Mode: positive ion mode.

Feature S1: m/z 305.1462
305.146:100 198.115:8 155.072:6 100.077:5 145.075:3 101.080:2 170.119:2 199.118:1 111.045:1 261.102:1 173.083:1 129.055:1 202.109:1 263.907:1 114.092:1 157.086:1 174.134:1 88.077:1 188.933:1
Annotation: Ion C14H22N2NaO4+, likely [M+Na]+ of C14H22N2O4; structure open. Likely class: Benzene and substituted derivatives. Another ion of the same compound would help confirm this. It comes off at 2.2 min.
Assigned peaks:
88.077: C4H10NO+
100.077: C5H10NO+
111.045: C6H7O2+
114.092: C6H12NO+
129.055: C6H9O3+
170.119: C9H16NO2+
202.109: C9H16NO4+
305.146: precursor

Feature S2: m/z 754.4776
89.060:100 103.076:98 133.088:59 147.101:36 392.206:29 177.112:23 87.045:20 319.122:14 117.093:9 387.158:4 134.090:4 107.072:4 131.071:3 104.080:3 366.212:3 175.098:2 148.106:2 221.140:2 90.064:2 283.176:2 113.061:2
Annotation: Composition C33H72NO17+; not identified further. Likely class: Organooxygen compounds. It comes off at 3.1 min.
Assigned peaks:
87.045: C4H7O2+
89.060: C4H9O2+
103.076: C5H11O2+
117.093: C6H13O2+
147.101: C7H15O3+
177.112: C8H17O4+

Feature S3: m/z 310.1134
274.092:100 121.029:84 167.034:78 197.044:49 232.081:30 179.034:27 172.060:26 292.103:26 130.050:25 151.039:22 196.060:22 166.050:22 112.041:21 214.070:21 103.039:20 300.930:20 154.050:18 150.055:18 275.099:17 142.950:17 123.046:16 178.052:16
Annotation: Neutral formula C11H19NO9 ([M+H]+); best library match N-acetylneuraminate, SMILES CC(O)=NC1C(O)CC(O)(C(=O)O)OC1C(O)C(O)CO. The spectrum does not separate it from Aceneuramic acid (CC(=O)NC(C(O)CC(=O)C(=O)O)C(O)C(O)C(O)CO). Belongs to Organic oxygen compounds / Organooxygen compounds. It comes off at 0.4 min.
Assigned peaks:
103.039: C4H7O3+
112.041: C5H6NO2+
121.029: C7H5O2+
123.046: C7H7O2+
130.050: C5H8NO3+
150.055: C8H8NO2+
151.039: C8H7O3+
154.050: C7H8NO3+
166.050: C8H8NO3+
167.034: C8H7O4+
172.060: C7H10NO4+
178.052: C9H8NO3+
179.034: C9H7O4+
196.060: C9H10NO4+
197.044: C9H9O5+
214.070: C9H12NO5+
232.081: C9H14NO6+
274.092: C11H16NO7+
292.103: C11H18NO8+

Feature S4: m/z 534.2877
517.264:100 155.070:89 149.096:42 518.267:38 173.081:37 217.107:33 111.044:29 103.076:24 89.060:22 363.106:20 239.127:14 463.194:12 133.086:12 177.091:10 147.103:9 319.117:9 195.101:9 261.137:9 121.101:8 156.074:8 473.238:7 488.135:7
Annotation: Level 4: C21H40N7O9+. It comes off at 4.6 min.
Assigned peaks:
89.060: C4H9O2+
103.076: C5H11O2+
111.044: C6H7O2+
121.101: C9H13+
147.103: C7H15O3+
149.096: C10H13O+
177.091: C11H13O2+
319.117: C12H19N2O8+
473.238: C19H33N6O8+
517.264: C21H37N6O9+

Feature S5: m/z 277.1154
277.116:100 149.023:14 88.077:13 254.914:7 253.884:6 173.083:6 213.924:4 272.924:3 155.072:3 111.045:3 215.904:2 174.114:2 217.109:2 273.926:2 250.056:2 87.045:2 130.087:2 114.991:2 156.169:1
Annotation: Ion C12H18N2NaO4+, likely [M+Na]+ of C12H18N2O4; structure open. Likely class: Benzene and substituted derivatives. Another ion of the same compound would help confirm this. It comes off at 1.2 min.
Assigned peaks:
87.045: C4H7O2+
88.077: C4H10NO+
111.045: C6H7O2+
114.991: C4N2NaO+
130.087: C6H12NO2+
149.023: C8H5O3+
174.114: C8H16NO3+
277.116: precursor

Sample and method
Sample origin: Homo sapiens
Instrument: Q Exactive
Preparation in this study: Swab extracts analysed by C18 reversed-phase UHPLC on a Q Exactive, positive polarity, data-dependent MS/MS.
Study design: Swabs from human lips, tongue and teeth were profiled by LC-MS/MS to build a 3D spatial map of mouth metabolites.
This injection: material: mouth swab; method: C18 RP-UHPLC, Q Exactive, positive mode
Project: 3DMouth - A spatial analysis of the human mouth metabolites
Tags: Human, Swab, Mouth, Teeth
